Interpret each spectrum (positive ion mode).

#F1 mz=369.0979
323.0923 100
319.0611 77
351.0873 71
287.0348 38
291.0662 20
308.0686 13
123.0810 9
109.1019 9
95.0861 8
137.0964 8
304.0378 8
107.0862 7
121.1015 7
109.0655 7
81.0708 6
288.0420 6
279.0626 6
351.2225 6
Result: Ion formula C20H17O7+; adduct and structure open. Confidence 1.00. tR 872 s.
Annotated peaks: 81.0708 C6H9+; 107.0862 C8H11+; 109.0655 C7H9O+; 123.0810 C8H11O+; 291.0662 C18H11O4+ (C2H6O3 lost); 308.0686 C18H12O5+•; 319.0611 C19H11O5+ (CH6O2 lost); 323.0923 C19H15O5+ (CH2O2 lost); 351.0873 C20H15O6+ (H2O lost)

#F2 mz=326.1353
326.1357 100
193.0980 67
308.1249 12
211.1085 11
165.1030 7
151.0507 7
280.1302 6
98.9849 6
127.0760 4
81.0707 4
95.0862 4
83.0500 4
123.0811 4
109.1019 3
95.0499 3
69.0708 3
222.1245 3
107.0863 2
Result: Ion C14H20N3O6+, likely [M+H]+ of C14H19N3O6; structure open. Likely class: Carboxylic acids and derivatives. Confidence 0.94. tR 886 s.
Annotated peaks: 69.0708 C5H9+; 81.0707 C6H9+; 83.0500 C5H7O+; 95.0499 C6H7O+; 95.0862 C7H11+; 109.1019 C8H13+; 123.0811 C8H11O+; 127.0760 C7H11O2+ (C7H9N3O4 lost); 151.0507 C7H7N2O2+ (C7H13NO4 lost); 165.1030 C9H13N2O+ (C5H7NO5 lost); 193.0980 C10H13N2O2+ (C4H7NO4 lost); 211.1085 C10H15N2O3+ (C4H5NO3 lost); 280.1302 C13H18N3O4+ (CH2O2 lost); 308.1249 C14H18N3O5+ (H2O lost); 326.1357 C14H20N3O6+ precursor

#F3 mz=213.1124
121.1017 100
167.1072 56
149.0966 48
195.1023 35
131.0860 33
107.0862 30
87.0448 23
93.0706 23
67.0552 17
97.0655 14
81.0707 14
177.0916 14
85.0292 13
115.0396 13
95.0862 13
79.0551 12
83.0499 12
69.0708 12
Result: Level 3: related to the [M+H]+ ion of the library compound, CC(C(=O)O)=C1CCC2(C)CCC(O)C(C)C2C1=O, with -C4H6 (-54.0470 Da). That gives C11H16O4 ([M+H]+). The link is tentative. tR 883 s.
Annotated peaks: 67.0552 C5H7+ (C6H10O4 lost); 69.0708 C5H9+ (C6H8O4 lost); 79.0551 C6H7+ (C5H10O4 lost); 81.0707 C6H9+ (C5H8O4 lost); 83.0499 C5H7O+ (C6H10O3 lost); 93.0706 C7H9+ (C4H8O4 lost); 95.0862 C7H11+ (C4H6O4 lost); 97.0655 C6H9O+ (C5H8O3 lost); 107.0862 C8H11+ (C3H6O4 lost); 121.1017 C9H13+ (C2H4O4 lost); 131.0860 C10H11+ (CH6O4 lost); 149.0966 C10H13O+ (CH2O2 + H2O lost); 167.1072 C10H15O2+ (CH2O2 lost); 177.0916 C11H13O2+ (2 H2O lost); 195.1023 C11H15O3+ (H2O lost)

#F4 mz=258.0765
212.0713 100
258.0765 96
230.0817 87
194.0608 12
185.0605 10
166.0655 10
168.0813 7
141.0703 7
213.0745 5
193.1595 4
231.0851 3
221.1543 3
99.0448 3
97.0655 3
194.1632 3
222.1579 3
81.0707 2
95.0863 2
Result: Ion C14H12NO4+, likely [M+H]+ of C14H11NO4; structure open. Confidence 0.98. tR 899 s.
Annotated peaks: 141.0703 C11H9+ (C3H3NO4 lost); 166.0655 C12H8N+ (C2H4O4 lost); 168.0813 C12H10N+ (C2H2O4 lost); 185.0605 C12H9O2+ (C2H3NO2 lost); 194.0608 C13H8NO+ (CH2O2 + H2O lost); 212.0713 C13H10NO2+ (CH2O2 lost); 230.0817 C13H12NO3+ (CO lost); 258.0765 C14H12NO4+ precursor

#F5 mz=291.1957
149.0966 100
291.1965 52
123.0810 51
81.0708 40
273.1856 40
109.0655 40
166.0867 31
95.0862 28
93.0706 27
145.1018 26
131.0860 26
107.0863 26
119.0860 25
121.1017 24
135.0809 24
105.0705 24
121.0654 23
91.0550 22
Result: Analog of FA 18:4;O; mass difference -2.0157, -H2. Likely C18H26O3, observed as [M+H]+. The formula is firmer than the structure. tR 877 s.
Annotated peaks: 81.0708 C6H9+; 91.0550 C7H7+; 93.0706 C7H9+ (C11H18O3 lost); 95.0862 C7H11+ (C11H16O3 lost); 105.0705 C8H9+ (C10H18O3 lost); 107.0863 C8H11+ (C10H16O3 lost); 109.0655 C7H9O+ (C11H18O2 lost); 119.0860 C9H11+ (C9H16O3 lost); 121.0654 C8H9O+ (C10H18O2 lost); 121.1017 C9H13+ (C9H14O3 lost); 123.0810 C8H11O+ (C10H16O2 lost); 131.0860 C10H11+ (C8H16O3 lost); 135.0809 C9H11O+ (C9H16O2 lost); 145.1018 C11H13+ (C7H14O3 lost); 149.0966 C10H13O+ (C8H14O2 lost); 273.1856 C18H25O2+ (H2O lost); 291.1965 C18H27O3+ precursor

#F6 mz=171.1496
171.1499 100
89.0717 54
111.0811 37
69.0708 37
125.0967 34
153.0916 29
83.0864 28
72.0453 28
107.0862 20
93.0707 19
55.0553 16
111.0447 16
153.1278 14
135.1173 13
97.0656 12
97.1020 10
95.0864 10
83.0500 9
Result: Ion formula C9H19N2O+; adduct and structure open. Another ion of the same compound would help confirm this. Confidence 0.91. tR 894 s.
Annotated peaks: 55.0553 C4H7+ (C5H12N2O lost); 69.0708 C5H9+ (C4H10N2O lost); 72.0453 C3H6NO+ (C6H13N lost); 83.0500 C5H7O+ (C4H12N2 lost); 83.0864 C6H11+ (C3H8N2O lost); 89.0717 C3H9N2O+ (C6H10 lost); 93.0707 C7H9+ (C2H10N2O lost); 95.0864 C7H11+ (C2H8N2O lost); 97.0656 C6H9O+ (C3H10N2 lost); 97.1020 C7H13+ (C2H6N2O lost); 107.0862 C8H11+ (CH8N2O lost); 111.0811 C7H11O+ (C2H8N2 lost); 125.0967 C8H13O+ (CH6N2 lost); 171.1499 C9H19N2O+ precursor

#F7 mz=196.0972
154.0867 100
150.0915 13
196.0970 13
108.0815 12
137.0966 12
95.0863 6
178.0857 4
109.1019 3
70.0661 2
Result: Ion C10H14NO3+, likely [M+H]+ of C10H13NO3; structure open. Confidence 0.84. tR 887 s.
Annotated peaks: 95.0863 C7H11+ (C3H3NO3 lost); 108.0815 C7H10N+ (C3H4O3 lost); 137.0966 C9H13O+ (CHNO2 lost); 150.0915 C9H12NO+ (CH2O2 lost); 154.0867 C8H12NO2+ (C2H2O lost); 196.0970 C10H14NO3+ precursor

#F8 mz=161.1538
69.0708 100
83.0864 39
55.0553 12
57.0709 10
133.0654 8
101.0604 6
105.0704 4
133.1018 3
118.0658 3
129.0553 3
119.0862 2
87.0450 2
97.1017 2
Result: Ion C9H21O2+, likely [M+H]+ of C9H20O2; structure open. Confidence 0.98. tR 864 s.
Annotated peaks: 55.0553 C4H7+ (C5H14O2 lost); 57.0709 C4H9+ (C5H12O2 lost); 69.0708 C5H9+ (C4H12O2 lost); 83.0864 C6H11+ (C3H10O2 lost)

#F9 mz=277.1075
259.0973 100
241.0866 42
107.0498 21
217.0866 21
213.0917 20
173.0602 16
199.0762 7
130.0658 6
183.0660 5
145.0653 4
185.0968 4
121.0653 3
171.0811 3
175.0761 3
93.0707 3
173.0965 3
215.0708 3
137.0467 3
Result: Ion C15H17O5+, likely [M+H]+ of C15H16O5; structure open. Confidence 0.93. tR 899 s.
Annotated peaks: 107.0498 C7H7O+ (C8H10O4 lost); 145.0653 C10H9O+ (C5H8O4 lost); 173.0602 C11H9O2+ (C4H8O3 lost); 183.0660 C9H11O4+ (C6H6O lost); 199.0762 C13H11O2+ (C2H6O3 lost); 213.0917 C14H13O2+ (CH2O2 + H2O lost); 217.0866 C13H13O3+ (C2H4O2 lost); 241.0866 C15H13O3+ (2 H2O lost); 259.0973 C15H15O4+ (H2O lost)

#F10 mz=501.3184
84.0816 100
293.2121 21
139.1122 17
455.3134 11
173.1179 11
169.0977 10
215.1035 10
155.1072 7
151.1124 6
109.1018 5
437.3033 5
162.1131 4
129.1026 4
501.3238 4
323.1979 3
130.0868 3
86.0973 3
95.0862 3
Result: Formula only (level 4): C25H44N2O8, [M+H]+. tR 878 s.
Annotated peaks: 84.0816 C5H10N+; 109.1018 C8H13+; 139.1122 C9H15O+; 151.1124 C10H15O+; 155.1072 C9H15O2+; 162.1131 C7H16NO3+; 169.0977 C8H13N2O2+; 173.1179 C9H17O3+; 215.1035 C9H15N2O4+; 293.2121 C18H29O3+; 437.3033 C24H41N2O5+ (CH2O2 + H2O lost); 455.3134 C24H43N2O6+ (CH2O2 lost); 501.3238 C25H45N2O8+ precursor

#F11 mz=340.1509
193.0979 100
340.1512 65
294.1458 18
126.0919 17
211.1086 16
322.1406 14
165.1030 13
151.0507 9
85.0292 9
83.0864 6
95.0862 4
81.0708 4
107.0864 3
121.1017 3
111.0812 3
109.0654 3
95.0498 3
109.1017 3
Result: Ion C15H22N3O6+, likely [M+H]+ of C15H21N3O6; structure open. Likely class: Carboxylic acids and derivatives. Confidence 0.84. tR 875 s.
Annotated peaks: 83.0864 C6H11+; 85.0292 C4H5O2+; 95.0862 C7H11+; 126.0919 C7H12NO+; 151.0507 C7H7N2O2+ (C8H15NO4 lost); 165.1030 C9H13N2O+ (C6H9NO5 lost); 193.0979 C10H13N2O2+ (C5H9NO4 lost); 211.1086 C10H15N2O3+ (C5H7NO3 lost); 294.1458 C14H20N3O4+ (CH2O2 lost); 322.1406 C15H20N3O5+ (H2O lost); 340.1512 C15H22N3O6+ precursor

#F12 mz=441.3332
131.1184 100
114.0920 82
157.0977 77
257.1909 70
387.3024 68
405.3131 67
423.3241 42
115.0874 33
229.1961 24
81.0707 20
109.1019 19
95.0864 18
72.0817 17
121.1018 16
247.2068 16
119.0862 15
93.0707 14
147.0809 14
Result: Ion C24H45N2O5+, likely [M+H]+ of C24H44N2O5; structure open. Confidence 0.95. tR 878 s.
Annotated peaks: 72.0817 C4H10N+; 81.0707 C6H9+; 93.0707 C7H9+; 95.0864 C7H11+; 109.1019 C8H13+; 114.0920 C6H12NO+; 115.0874 C5H11N2O+; 119.0862 C9H11+; 121.1018 C9H13+; 131.1184 C6H15N2O+; 147.0809 C10H11O+; 157.0977 C7H13N2O2+; 229.1961 C17H25+; 247.2068 C17H27O+ (C7H18N2O4 lost); 387.3024 C24H39N2O2+ (3 H2O lost); 405.3131 C24H41N2O3+ (2 H2O lost); 423.3241 C24H43N2O4+ (H2O lost)

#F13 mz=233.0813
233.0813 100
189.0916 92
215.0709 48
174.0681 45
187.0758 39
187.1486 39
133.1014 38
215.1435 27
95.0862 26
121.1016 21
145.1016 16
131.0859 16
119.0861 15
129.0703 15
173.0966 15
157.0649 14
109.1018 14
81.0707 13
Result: Level 4: C13H13O4+. tR 887 s.
Annotated peaks: 81.0707 C6H9+ (C7H4O4 lost); 119.0861 C9H11+ (C4H2O4 lost); 129.0703 C10H9+ (C3H4O4 lost); 131.0859 C10H11+ (C3H2O4 lost); 133.1014 C10H13+ (C3O4 lost); 145.1016 C11H13+ (C2O4 lost); 157.0649 C11H9O+ (C2H4O3 lost); 174.0681 C11H10O2+•; 187.0758 C12H11O2+ (CH2O2 lost); 189.0916 C12H13O2+ (CO2 lost); 215.0709 C13H11O3+ (H2O lost); 233.0813 C13H13O4+ precursor

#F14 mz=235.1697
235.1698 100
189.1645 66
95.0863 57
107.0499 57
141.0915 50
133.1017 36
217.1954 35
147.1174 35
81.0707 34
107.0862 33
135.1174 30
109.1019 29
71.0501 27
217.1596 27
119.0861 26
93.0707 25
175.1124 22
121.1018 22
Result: Ion C15H23O2+, likely [M+H]+ of C15H22O2; structure open. Confidence 0.87. tR 888 s.
Annotated peaks: 71.0501 C4H7O+ (C11H16O lost); 81.0707 C6H9+ (C9H14O2 lost); 93.0707 C7H9+ (C8H14O2 lost); 95.0863 C7H11+ (C8H12O2 lost); 107.0499 C7H7O+ (C8H16O lost); 107.0862 C8H11+ (C7H12O2 lost); 109.1019 C8H13+ (C7H10O2 lost); 119.0861 C9H11+ (C6H12O2 lost); 121.1018 C9H13+ (C6H10O2 lost); 133.1017 C10H13+ (C5H10O2 lost); 135.1174 C10H15+ (C5H8O2 lost); 141.0915 C8H13O2+ (C7H10 lost); 147.1174 C11H15+ (C4H8O2 lost); 175.1124 C12H15O+ (C3H8O lost); 189.1645 C14H21+ (CH2O2 lost); 217.1596 C15H21O+ (H2O lost); 235.1698 C15H23O2+ precursor

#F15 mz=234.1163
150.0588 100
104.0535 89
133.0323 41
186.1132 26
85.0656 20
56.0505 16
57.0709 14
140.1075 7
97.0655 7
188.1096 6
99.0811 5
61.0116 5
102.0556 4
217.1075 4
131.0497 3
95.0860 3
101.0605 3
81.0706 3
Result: Ion C10H20NO3S+, likely [M+H]+ of C10H19NO3S; structure open. Likely class: Carboxylic acids and derivatives. Confidence 0.97. tR 883 s.
Annotated peaks: 56.0505 C3H6N+ (C7H14O3S lost); 57.0709 C4H9+ (C6H11NO3S lost); 61.0116 C2H5S+ (C8H15NO3 lost); 85.0656 C5H9O+ (C5H11NO2S lost); 97.0655 C6H9O+ (C4H11NO2S lost); 99.0811 C6H11O+ (C4H9NO2S lost); 102.0556 C4H8NO2+ (C6H12OS lost); 104.0535 C4H10NS+ (C6H10O3 lost); 133.0323 C5H9O2S+ (C5H11NO lost); 140.1075 C8H14NO+ (C2H6O2S lost); 150.0588 C5H12NO2S+ (C5H8O lost); 186.1132 C9H16NO3+ (CH4S lost)

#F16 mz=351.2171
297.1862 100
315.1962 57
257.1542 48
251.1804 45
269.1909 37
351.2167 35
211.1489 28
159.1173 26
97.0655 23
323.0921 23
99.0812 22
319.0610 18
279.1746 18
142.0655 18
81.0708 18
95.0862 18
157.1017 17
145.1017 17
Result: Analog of 3a-7,12-diketo-cholanic-acid (CC(CCC(=O)O)C1CCC2C3C(=O)CC4CC(O)CCC4(C)C3CC(=O)C12C); mass difference -54.0470, -C4H6. So [M+H]+ of C20H30O5. The link is tentative. tR 873 s.
Annotated peaks: 95.0862 C7H11+; 145.1017 C11H13+; 157.1017 C12H13+ (C8H18O5 lost); 159.1173 C12H15+ (C8H16O5 lost); 251.1804 C19H23+ (CH8O5 lost); 257.1542 C17H21O2+ (C3H10O3 lost); 269.1909 C19H25O+ (CH6O4 lost); 297.1862 C20H25O2+ (3 H2O lost); 315.1962 C20H27O3+ (2 H2O lost); 351.2167 C20H31O5+ precursor

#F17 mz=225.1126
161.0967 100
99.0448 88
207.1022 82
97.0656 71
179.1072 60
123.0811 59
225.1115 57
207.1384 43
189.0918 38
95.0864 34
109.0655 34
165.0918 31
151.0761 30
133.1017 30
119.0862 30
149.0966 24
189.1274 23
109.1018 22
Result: Unassigned. tR 892 s.

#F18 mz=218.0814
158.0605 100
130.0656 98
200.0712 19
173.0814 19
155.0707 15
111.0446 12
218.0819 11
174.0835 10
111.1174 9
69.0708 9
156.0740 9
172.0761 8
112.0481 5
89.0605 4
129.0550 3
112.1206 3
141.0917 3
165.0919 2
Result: Ion formula C12H12NO3+; adduct and structure open. Likely class: Indoles and derivatives. Confidence 1.00. tR 885 s.
Annotated peaks: 111.0446 C6H7O2+ (C6H5NO lost); 130.0656 C9H8N+ (C3H4O3 lost); 158.0605 C10H8NO+ (C2H4O2 lost); 172.0761 C11H10NO+ (CH2O2 lost); 200.0712 C12H10NO2+ (H2O lost); 218.0819 C12H12NO3+ precursor

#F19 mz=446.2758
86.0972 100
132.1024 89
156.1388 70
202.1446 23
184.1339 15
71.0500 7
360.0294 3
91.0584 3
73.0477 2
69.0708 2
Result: Ion formula C22H40NO8+; adduct and structure open. Confidence 0.90. tR 869 s.
Annotated peaks: 71.0500 C4H7O+; 86.0972 C5H12N+; 132.1024 C6H14NO2+; 156.1388 C9H18NO+; 184.1339 C10H18NO2+; 202.1446 C10H20NO3+

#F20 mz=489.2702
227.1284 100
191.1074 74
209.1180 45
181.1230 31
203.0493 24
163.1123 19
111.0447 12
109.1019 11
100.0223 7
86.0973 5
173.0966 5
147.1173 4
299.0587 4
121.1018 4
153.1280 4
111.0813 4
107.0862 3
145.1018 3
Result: Ion formula C24H41O10+; adduct and structure open. Confidence 1.00. tR 869 s.
Annotated peaks: 109.1019 C8H13+; 111.0447 C6H7O2+; 121.1018 C9H13+; 147.1173 C11H15+; 153.1280 C10H17O+; 163.1123 C11H15O+; 173.0966 C12H13O+; 181.1230 C11H17O2+; 191.1074 C12H15O2+; 209.1180 C12H17O3+; 227.1284 C12H19O4+

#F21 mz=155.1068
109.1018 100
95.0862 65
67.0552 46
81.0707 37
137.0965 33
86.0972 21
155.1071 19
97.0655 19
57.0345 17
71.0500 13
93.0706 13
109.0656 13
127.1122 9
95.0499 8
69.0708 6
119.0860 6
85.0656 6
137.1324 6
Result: [M+H]+ of FA 9:2, C9H14O2; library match, given at the level the spectrum supports. (fatty acid). tR 881 s.
Annotated peaks: 57.0345 C3H5O+ (C6H10O lost); 67.0552 C5H7+ (C4H8O2 lost); 69.0708 C5H9+ (C4H6O2 lost); 71.0500 C4H7O+ (C5H8O lost); 81.0707 C6H9+ (C3H6O2 lost); 85.0656 C5H9O+ (C4H6O lost); 93.0706 C7H9+ (C2H6O2 lost); 95.0499 C6H7O+ (C3H8O lost); 95.0862 C7H11+ (C2H4O2 lost); 97.0655 C6H9O+ (C3H6O lost); 109.0656 C7H9O+ (C2H6O lost); 109.1018 C8H13+ (CH2O2 lost); 119.0860 C9H11+ (2 H2O lost); 137.0965 C9H13O+ (H2O lost); 155.1071 C9H15O2+ precursor

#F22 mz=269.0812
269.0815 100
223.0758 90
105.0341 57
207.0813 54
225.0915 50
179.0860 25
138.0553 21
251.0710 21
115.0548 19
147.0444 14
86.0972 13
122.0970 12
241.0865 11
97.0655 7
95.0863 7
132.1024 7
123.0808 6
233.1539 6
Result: The ion is best explained as C16H13O4+. tR 887 s.
Annotated peaks: 105.0341 C7H5O+ (C9H8O3 lost); 115.0548 C9H7+ (C7H6O4 lost); 147.0444 C9H7O2+ (C7H6O2 lost); 179.0860 C14H11+ (C2H2O4 lost); 207.0813 C15H11O+ (CH2O3 lost); 223.0758 C15H11O2+ (CH2O2 lost); 225.0915 C15H13O2+ (CO2 lost); 241.0865 C15H13O3+ (CO lost); 251.0710 C16H11O3+ (H2O lost); 269.0815 C16H13O4+ precursor

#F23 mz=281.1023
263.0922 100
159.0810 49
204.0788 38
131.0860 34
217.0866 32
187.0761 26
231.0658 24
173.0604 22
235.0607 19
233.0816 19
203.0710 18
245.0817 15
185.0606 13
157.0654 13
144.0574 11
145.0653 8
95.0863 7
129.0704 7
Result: Ion C14H17O6+, likely [M+H]+ of C14H16O6; structure open. Confidence 0.84. tR 873 s.
Annotated peaks: 95.0863 C7H11+ (C7H6O6 lost); 129.0704 C10H9+ (C4H8O6 lost); 131.0860 C10H11+ (C4H6O6 lost); 144.0574 C10H8O+•; 145.0653 C10H9O+ (C4H8O5 lost); 157.0654 C11H9O+ (C3H8O5 lost); 159.0810 C11H11O+ (C3H6O5 lost); 173.0604 C11H9O2+ (C3H8O4 lost); 185.0606 C12H9O2+ (C2H8O4 lost); 187.0761 C12H11O2+ (C2H6O4 lost); 203.0710 C12H11O3+ (C2H6O3 lost); 204.0788 C12H12O3+•; 217.0866 C13H13O3+ (CH2O2 + H2O lost); 231.0658 C13H11O4+ (CH6O2 lost); 233.0816 C13H13O4+ (CH4O2 lost); 235.0607 C12H11O5+ (C2H6O lost); 245.0817 C14H13O4+ (2 H2O lost); 263.0922 C14H15O5+ (H2O lost)

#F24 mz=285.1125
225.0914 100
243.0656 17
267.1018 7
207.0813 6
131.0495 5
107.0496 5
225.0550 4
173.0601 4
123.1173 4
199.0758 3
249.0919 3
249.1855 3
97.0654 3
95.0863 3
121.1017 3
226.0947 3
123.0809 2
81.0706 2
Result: Ion formula C17H17O4+; adduct and structure open. Confidence 0.99. tR 882 s.
Annotated peaks: 107.0496 C7H7O+ (C10H10O3 lost); 131.0495 C9H7O+ (C8H10O3 lost); 207.0813 C15H11O+ (C2H6O3 lost); 225.0550 C14H9O3+ (C3H8O lost); 225.0914 C15H13O2+ (C2H4O2 lost); 243.0656 C14H11O4+ (C3H6 lost)

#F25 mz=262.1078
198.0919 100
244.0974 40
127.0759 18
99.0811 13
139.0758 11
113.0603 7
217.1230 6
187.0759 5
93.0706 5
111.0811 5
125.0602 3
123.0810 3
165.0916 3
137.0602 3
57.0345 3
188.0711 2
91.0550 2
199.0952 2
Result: Best ion formula, uncertain: C14H16NO4+. Confidence 0.78. tR 860 s.
Annotated peaks: 93.0706 C7H9+ (C7H7NO4 lost); 99.0811 C6H11O+ (C8H5NO3 lost); 111.0811 C7H11O+ (C7H5NO3 lost); 113.0603 C6H9O2+ (C8H7NO2 lost); 127.0759 C7H11O2+ (C7H5NO2 lost); 139.0758 C8H11O2+ (C6H5NO2 lost); 187.0759 C12H11O2+ (C2H5NO2 lost); 198.0919 C13H12NO+ (CH2O2 + H2O lost); 244.0974 C14H14NO3+ (H2O lost)

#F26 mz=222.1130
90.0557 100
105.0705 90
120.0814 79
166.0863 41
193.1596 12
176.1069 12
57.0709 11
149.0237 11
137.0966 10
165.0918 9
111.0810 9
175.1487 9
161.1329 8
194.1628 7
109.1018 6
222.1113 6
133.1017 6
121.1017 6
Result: Ion C12H16NO3+, likely [M+H]+ of C12H15NO3; structure open. Likely class: Carboxylic acids and derivatives. Confidence 0.99. tR 863 s.
Annotated peaks: 57.0709 C4H9+ (C8H7NO3 lost); 90.0557 C3H8NO2+ (C9H8O lost); 105.0705 C8H9+ (C4H7NO3 lost); 109.1018 C8H13+ (C4H3NO3 lost); 111.0810 C7H11O+ (C5H5NO2 lost); 120.0814 C8H10N+ (C4H6O3 lost); 121.1017 C9H13+ (C3H3NO3 lost); 133.1017 C10H13+ (C2H3NO3 lost); 137.0966 C9H13O+ (C3H3NO2 lost); 149.0237 C8H5O3+ (C4H11N lost); 165.0918 C10H13O2+ (C2H3NO lost); 166.0863 C9H12NO2+ (C3H4O lost); 222.1113 C12H16NO3+ precursor

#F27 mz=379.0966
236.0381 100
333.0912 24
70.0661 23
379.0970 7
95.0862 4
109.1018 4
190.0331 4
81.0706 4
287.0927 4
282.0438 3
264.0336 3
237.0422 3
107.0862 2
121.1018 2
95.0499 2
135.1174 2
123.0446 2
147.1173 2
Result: Ion C17H19N2O6S+, likely [M+H]+ of C17H18N2O6S; structure open. Likely class: Carboxylic acids and derivatives. Confidence 0.92. tR 880 s.
Annotated peaks: 70.0661 C4H8N+; 95.0862 C7H11+; 109.1018 C8H13+; 236.0381 C11H10NO3S+ (C6H9NO3 lost); 333.0912 C16H17N2O4S+ (CH2O2 lost); 379.0970 C17H19N2O6S+ precursor

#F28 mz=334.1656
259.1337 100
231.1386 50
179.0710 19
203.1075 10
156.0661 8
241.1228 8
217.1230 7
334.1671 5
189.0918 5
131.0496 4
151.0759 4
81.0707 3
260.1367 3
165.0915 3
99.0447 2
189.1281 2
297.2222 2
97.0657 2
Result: Ion formula C18H24NO5+; adduct and structure open. Likely class: Carboxylic acids and derivatives. Confidence 1.00. tR 860 s.
Annotated peaks: 131.0496 C9H7O+; 156.0661 C7H10NO3+ (C11H14O2 lost); 179.0710 C10H11O3+ (C8H13NO2 lost); 189.0918 C12H13O2+ (C6H11NO3 lost); 203.1075 C13H15O2+ (C5H9NO3 lost); 217.1230 C14H17O2+ (C4H7NO3 lost); 231.1386 C15H19O2+ (C3H5NO3 lost); 241.1228 C16H17O2+ (C2H7NO3 lost); 259.1337 C16H19O3+ (C2H5NO2 lost); 334.1671 C18H24NO5+ precursor

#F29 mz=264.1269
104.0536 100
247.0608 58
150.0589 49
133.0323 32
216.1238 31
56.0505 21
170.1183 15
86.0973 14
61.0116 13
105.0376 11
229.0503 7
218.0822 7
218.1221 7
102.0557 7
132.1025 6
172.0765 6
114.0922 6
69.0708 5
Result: Ion C11H22NO4S+, likely [M+H]+ of C11H21NO4S; structure open. Likely class: Carboxylic acids and derivatives. Confidence 1.00. tR 896 s.
Annotated peaks: 56.0505 C3H6N+; 61.0116 C2H5S+; 69.0708 C5H9+ (C6H13NO4S lost); 86.0973 C5H12N+ (C6H10O4S lost); 102.0557 C4H8NO2+ (C7H14O2S lost); 104.0536 C4H10NS+ (C7H12O4 lost); 105.0376 C4H9OS+ (C7H13NO3 lost); 114.0922 C6H12NO+ (C5H10O3S lost); 132.1025 C6H14NO2+ (C5H8O2S lost); 133.0323 C5H9O2S+ (C6H13NO2 lost); 150.0589 C5H12NO2S+ (C6H10O2 lost); 170.1183 C9H16NO2+ (C2H6O2S lost); 216.1238 C10H18NO4+ (CH4S lost); 218.1221 C10H20NO2S+ (CH2O2 lost)

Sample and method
Organism: Mus musculus
Instrument: Q-Exactive
Study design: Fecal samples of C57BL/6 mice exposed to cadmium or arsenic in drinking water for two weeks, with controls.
Strain: C57BL/6
Material: feces
Method: nanoLC Q-Exactive positive DDA
Time: 2 weeks exposure
Medium: drinking water
Title: Fecal samples of mice exposed to heavy metals
Keywords: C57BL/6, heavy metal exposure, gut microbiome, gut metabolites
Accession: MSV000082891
